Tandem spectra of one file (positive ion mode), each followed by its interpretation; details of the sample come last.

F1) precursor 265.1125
42.034|4 C2H4N+
81.044|10 C4H5N2+
112.110|1
122.071|100 C6H8N3+
123.075|1
126.037|1
144.048|26 C6H10NOS+
194.080|3
223.908|2
Annotation: Composition C12H17N4OS+; not identified further. Likely class: Diazines. Estimated probability 1.00. RT = 0.9 min

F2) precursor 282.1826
53.039|2
55.017|1
55.054|2
58.065|8 C3H8N+
72.080|31 C4H10N+
81.033|6 C5H5O+
84.080|9 C5H10N+
109.028|18 C6H5O2+
112.112|7 C7H14N+
137.023|100 C7H5O3+
Annotation: Ion C14H24N3O3+, likely [M+H]+ of C14H23N3O3; structure open. Estimated probability 0.99. RT = 1.0 min.
Structure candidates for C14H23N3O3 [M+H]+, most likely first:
  N-[3-(4-aminobutylamino)propyl]-2,3-dihydroxybenzamide, NCCCCNCCCNC(=O)c1cccc(O)c1O 0.09
  N-[3-(4-aminobutylamino)propyl]-3,4-dihydroxybenzamide, NCCCCNCCCNC(=O)c1ccc(O)c(O)c1 0.09
  NCCCCNCCCNC(=O)c1cc(O)ccc1O (in silico) 0.06
  NCCCNCCCCNC(=O)c1cc(O)ccc1O (in silico) 0.03
  other 0.73

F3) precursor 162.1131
41.038|6 C3H5+
43.017|64 C2H3O+
44.050|1
45.034|1
45.057|2
49.990|1
55.017|2
57.033|18 C3H5O+
58.065|3
59.072|7
60.080|74 C3H10N+
61.028|8 C2H5O2+
70.064|3
85.028|69 C4H5O2+ (loss of C3H11NO)
98.059|5 C5H8NO+ (loss of C2H8O2)
102.090|47 C5H12NO+ (loss of C2H4O2)
103.039|100 C4H7O3+ (loss of C3H9N)
162.112|30 C7H16NO3+ precursor
Annotation: Composition C7H16NO3+; not identified further. Likely class: Organonitrogen compounds. Estimated probability 1.00. RT = 1.0 min

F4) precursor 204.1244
41.038|5
42.033|2
43.017|36 C2H3O+
43.037|1
44.997|3
53.038|1
57.033|17 C3H5O+
58.065|5 C3H8N+ dimethyliminium
59.073|1
60.080|14 C3H10N+ protonated trimethylamine
61.028|3
66.986|2
84.080|8 C5H10N+
85.028|100 C4H5O2+ acylcarnitine marker
114.053|2
144.103|1
Annotation: Level 2: Acetylcarnitine | C9H17NO4 | [M+H]+ | C[N+](C)(C)CC(CC(=O)[O-])OC(C)=O Lipid shorthand: CAR 2:0. Class: Lipids and lipid-like molecules > Fatty Acyls. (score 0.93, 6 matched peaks). RT = 1.1 min

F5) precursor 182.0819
41.037|1
42.033|1
51.022|2
65.038|26 C5H5+
66.046|1
69.032|1
75.002|1
77.038|47 C6H5+
79.054|3
91.053|100 C7H7+ (loss of C2H5NO3)
93.056|2
94.041|3
95.049|18 C6H7O+ (loss of C3H5NO2)
107.048|19 C7H7O+ (loss of C2H5NO2)
117.058|1
118.064|4
119.048|1
119.071|1
Annotation: Composition C9H12NO3+; not identified further. Estimated probability 1.00. RT = 1.2 min

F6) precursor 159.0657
41.038|4 C3H5+
43.017|8 C2H3O+
45.033|12 C2H5O+
55.018|100 C3H3O+
55.054|22 C4H7+
55.934|1
67.054|15 C5H7+ (loss of C2H4O4)
70.065|3
71.048|4
71.068|1
73.028|19 C3H5O2+ (loss of C4H6O2)
81.033|3
83.049|80 C5H7O+ (loss of C2H4O3)
85.029|4
93.032|2
95.049|4
100.047|2
111.043|5 C6H7O2+ (loss of CH4O2)
113.060|11 C6H9O2+ (loss of CH2O2)
113.089|6
123.042|2
141.055|1
Annotation: Composition C7H11O4+; not identified further. Estimated probability 0.99. RT = 1.3 min

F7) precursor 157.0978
43.017|2
55.017|4
55.054|4 C4H7+
70.064|29 C4H8N+ (loss of C3H5NO2)
71.048|2
73.028|1
83.013|9 C4H3O2+ (loss of C3H10N2)
83.049|12 C5H7O+ (loss of C2H6N2O)
83.086|3
93.009|2
97.076|3
111.006|2
111.043|95 C6H7O2+ (loss of CH6N2)
111.097|1
115.086|100 C5H11N2O+ (loss of C2H2O)
139.038|15
139.086|2
157.098|8 C7H13N2O2+ precursor
Annotation: Composition C7H13N2O2+; not identified further. Estimated probability 1.00. RT = 1.4 min

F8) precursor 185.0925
60.044|13 C2H6NO+
68.050|5 C4H6N+
69.043|3
70.065|84 C4H8N+
80.055|2
83.011|3
86.096|5 C5H12N+ (loss of C3HNO3)
98.059|6 C5H8NO+ (loss of C3H5NO2)
98.961|5
110.097|2
125.070|6 C6H9N2O+ (loss of C2H4O2)
130.160|2
137.070|16 C7H9N2O+ (loss of CH4O2)
138.947|4
139.086|3
153.020|7
155.002|2
157.096|38 C7H13N2O2+ (loss of CO)
167.002|2
167.082|3 C8H11N2O2+ (loss of H2O)
167.105|3
185.091|100 C8H13N2O3+ precursor
Annotation: Composition C8H13N2O3+; not identified further. Likely class: Carboxylic acids and derivatives. Estimated probability 1.00. RT = 1.4 min.
Structure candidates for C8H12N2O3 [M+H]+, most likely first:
  O=C1NC(CO)C(=O)N2CCCC12 0.47
  other 0.53

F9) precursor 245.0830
55.017|2
67.017|10 C4H3O+
107.049|100 C7H7O+
109.028|3
110.036|12
111.043|3
123.044|14 C7H7O2+
128.062|2
129.070|3
135.044|77 C8H7O2+
137.060|3
147.044|4
151.039|3
153.070|5 C12H9+ (loss of C2H4O4)
157.065|4
171.081|6 C12H11O+ (loss of C2H2O3)
181.064|10 C13H9O+ (loss of CH2O2 + H2O)
184.053|3
199.076|17 C13H11O2+ (loss of CH2O2)
209.060|3
227.070|14 C14H11O3+ (loss of H2O)
245.082|4 C14H13O4+ precursor
Annotation: Ion C14H13O4+, likely [M+H]+ of C14H12O4; structure open. Likely class: Stilbenes. Estimated probability 0.99. RT = 1.4 min.
Structure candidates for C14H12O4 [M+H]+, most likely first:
  Oxyresveratrol, Oc1cc(O)cc(C=Cc2ccc(O)cc2O)c1 0.15
  piceatannol, Oc1cc(O)cc(C=Cc2ccc(O)c(O)c2)c1 0.11
  Gnetol, Oc1cc(O)cc(C=Cc2c(O)cccc2O)c1 0.04
  5-[(E)-2-(3,5-dihydroxyphenyl)ethenyl]benzene-1,3-diol, Oc1cc(O)cc(C=Cc2cc(O)cc(O)c2)c1 0.03
  other 0.67

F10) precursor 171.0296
55.018|13 C3H3O+
69.033|5 C4H5O+
83.012|100 C4H3O2+ (loss of C3H4O3)
83.060|1
97.028|9 C5H5O2+ (loss of C2H2O3)
99.007|3
125.023|74 C6H5O3+ (loss of CH2O2)
Annotation: Ion C7H7O5+, likely [M+H]+ of C7H6O5; structure open. Estimated probability 0.96. RT = 1.5 min

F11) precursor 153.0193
41.038|2
42.034|1
55.017|26 C3H3O+ (loss of C4H2O3)
68.016|2
69.033|7 C4H5O+ (loss of C3O3)
69.043|3
70.064|2
83.012|100 C4H3O2+ (loss of C3H2O2)
97.028|11 C5H5O2+ (loss of C2O2)
99.006|10 C4H3O3+ (loss of C3H2O)
107.012|2
125.024|6 C6H5O3+ (loss of CO)
126.026|2
Annotation: Composition C7H5O4+; not identified further. Estimated probability 0.99. RT = 1.5 min

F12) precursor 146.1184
41.038|7 C3H5+
56.050|4
60.044|25 C2H6NO+ (loss of C5H10O)
67.053|2
69.069|71 C5H9+ (loss of C2H7NO2)
72.044|63 C3H6NO+ (loss of C4H10O)
72.080|2
73.046|2
81.989|4
85.065|2
86.060|2
86.096|100 C5H12N+ (loss of C2H4O2)
87.081|6 C5H11O+ (loss of C2H5NO)
95.986|6
96.057|1
104.107|48 C5H14NO+ (loss of C2H2O)
128.107|64 C7H14NO+ (loss of H2O)
128.130|1
146.118|40 C7H16NO2+ precursor
Annotation: Composition C7H16NO2+; not identified further. Estimated probability 0.99. RT = 1.5 min

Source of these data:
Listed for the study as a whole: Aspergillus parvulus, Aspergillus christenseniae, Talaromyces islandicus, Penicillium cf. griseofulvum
Instrument: 6545 Q-TOF LC/MS
Study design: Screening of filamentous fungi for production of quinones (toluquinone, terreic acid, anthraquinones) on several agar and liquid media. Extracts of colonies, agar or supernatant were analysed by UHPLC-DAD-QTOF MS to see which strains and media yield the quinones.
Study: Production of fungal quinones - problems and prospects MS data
